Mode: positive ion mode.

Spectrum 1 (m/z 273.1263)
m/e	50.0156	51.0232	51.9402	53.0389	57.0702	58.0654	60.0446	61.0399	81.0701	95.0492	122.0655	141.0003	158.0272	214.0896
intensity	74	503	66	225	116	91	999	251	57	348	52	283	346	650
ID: C12H21N2O3S+ fits the precursor and fragments; [M+H]+ of C12H20N2O3S. Structure not assigned. It comes off at 15.5 min.
Annotated peaks: 51.0232 C4H3+ | 53.0389 C4H5+ | 57.0702 C4H9+ | 58.0654 C3H8N+ | 60.0446 C2H6NO+ | 81.0701 C6H9+ loss of C6H12N2O3S | 95.0492 C6H7O+ loss of C6H14N2O2S | 141.0003 C6H5O2S+ loss of C6H16N2O | 158.0272 C6H8NO2S+ loss of C6H13NO | 214.0896 C10H16NO2S+ loss of C2H5NO

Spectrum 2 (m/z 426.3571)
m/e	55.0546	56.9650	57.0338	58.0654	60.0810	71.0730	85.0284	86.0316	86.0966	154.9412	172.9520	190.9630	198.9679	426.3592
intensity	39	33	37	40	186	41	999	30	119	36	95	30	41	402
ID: Composition C25H48NO4+; not identified further. Likely class: Fatty Acyls. It comes off at 12.2 min.
Annotated peaks: 60.0810 C3H10N+ | 85.0284 C4H5O2+ | 86.0966 C5H12N+ | 426.3592 C25H48NO4+ (precursor)

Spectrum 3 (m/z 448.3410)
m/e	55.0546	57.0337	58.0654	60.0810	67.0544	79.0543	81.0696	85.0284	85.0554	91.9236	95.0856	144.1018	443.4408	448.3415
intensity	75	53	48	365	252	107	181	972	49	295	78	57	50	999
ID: Composition C27H46NO4+; not identified further. Likely class: Fatty Acyls. It comes off at 14.8 min.
Annotated peaks: 55.0546 C4H7+ | 57.0337 C3H5O+ | 58.0654 C3H8N+ | 60.0810 C3H10N+ | 67.0544 C5H7+ | 79.0543 C6H7+ | 81.0696 C6H9+ | 85.0284 C4H5O2+ | 95.0856 C7H11+ | 144.1018 C7H14NO2+ | 448.3415 C27H46NO4+ (precursor)

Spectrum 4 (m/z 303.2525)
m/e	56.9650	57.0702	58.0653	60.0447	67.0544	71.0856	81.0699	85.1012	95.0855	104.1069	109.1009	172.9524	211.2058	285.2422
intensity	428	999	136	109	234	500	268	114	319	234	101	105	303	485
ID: C17H35O4+; most likely C17H34O4 as [M+H]+. No structure assigned. Likely class: Glycerolipids. It comes off at 14.2 min.
Annotated peaks: 57.0702 C4H9+ | 67.0544 C5H7+ | 71.0856 C5H11+ | 81.0699 C6H9+ | 85.1012 C6H13+ | 95.0855 C7H11+ | 109.1009 C8H13+ loss of C9H22O4 | 211.2058 C14H27O+ loss of C3H8O3 | 285.2422 C17H33O3+ loss of H2O

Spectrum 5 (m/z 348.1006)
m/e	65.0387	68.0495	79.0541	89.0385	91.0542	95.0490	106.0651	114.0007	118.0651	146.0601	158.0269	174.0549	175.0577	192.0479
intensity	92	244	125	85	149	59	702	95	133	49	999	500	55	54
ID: C16H18N3O4S+; most likely C16H17N3O4S as [M+H]+. No structure assigned. Likely class: Lactams. It comes off at 5.3 min.
Annotated peaks: 65.0387 C5H5+ | 68.0495 C4H6N+ | 79.0541 C6H7+ | 89.0385 C7H5+ | 91.0542 C7H7+ | 95.0490 C6H7O+ | 106.0651 C7H8N+ | 114.0007 C4H4NOS+ | 118.0651 C8H8N+ | 146.0601 C9H8NO+ | 158.0269 C6H8NO2S+ loss of C10H10N2O2 | 174.0549 C10H8NO2+ loss of C6H10N2O2S | 192.0479 C10H10NOS+ loss of C6H8N2O3

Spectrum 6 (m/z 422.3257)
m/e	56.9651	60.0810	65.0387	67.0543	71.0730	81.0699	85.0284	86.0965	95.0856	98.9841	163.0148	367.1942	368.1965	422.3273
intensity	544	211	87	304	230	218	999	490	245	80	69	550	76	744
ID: Composition C25H44NO4+; not identified further. Likely class: Fatty Acyls. It comes off at 13.5 min.
Annotated peaks: 60.0810 C3H10N+ | 65.0387 C5H5+ | 67.0543 C5H7+ | 81.0699 C6H9+ | 85.0284 C4H5O2+ | 86.0965 C5H12N+ | 95.0856 C7H11+ | 422.3273 C25H44NO4+ (precursor)

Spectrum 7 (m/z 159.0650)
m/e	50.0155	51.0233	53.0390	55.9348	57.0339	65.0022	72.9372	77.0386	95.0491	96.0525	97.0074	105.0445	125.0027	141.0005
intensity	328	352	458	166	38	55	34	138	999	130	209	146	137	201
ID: Composition C7H11O4+; not identified further. Possibly formed in the source. It comes off at 6.9 min.
Annotated peaks: 50.0155 C4H2+• | 51.0233 C4H3+ loss of C3H8O4 | 53.0390 C4H5+ loss of C3H6O4 | 65.0022 C4HO+ loss of C3H10O3 | 77.0386 C6H5+ loss of CH6O4 | 95.0491 C6H7O+ loss of CH2O2 + H2O

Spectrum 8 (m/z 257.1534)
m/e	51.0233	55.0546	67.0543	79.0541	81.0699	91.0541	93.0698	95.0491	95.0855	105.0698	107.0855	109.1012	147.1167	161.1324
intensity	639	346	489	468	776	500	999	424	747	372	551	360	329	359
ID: Ion formula probably C17H21O2+. It comes off at 11.6 min.
Annotated peaks: 51.0233 C4H3+ | 55.0546 C4H7+ | 67.0543 C5H7+ loss of C12H14O2 | 79.0541 C6H7+ loss of C11H14O2 | 81.0699 C6H9+ loss of C11H12O2 | 91.0541 C7H7+ loss of C10H14O2 | 93.0698 C7H9+ loss of C10H12O2 | 95.0491 C6H7O+ loss of C11H14O | 95.0855 C7H11+ loss of C10H10O2 | 105.0698 C8H9+ loss of C9H12O2 | 107.0855 C8H11+ loss of C9H10O2 | 109.1012 C8H13+ loss of C9H8O2 | 147.1167 C11H15+ loss of C6H6O2 | 161.1324 C12H17+ loss of C5H4O2

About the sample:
Source: Homo sapiens
Acquired on: Q Exactive
Clinical group: first episode psychosis
Material: plasma
Data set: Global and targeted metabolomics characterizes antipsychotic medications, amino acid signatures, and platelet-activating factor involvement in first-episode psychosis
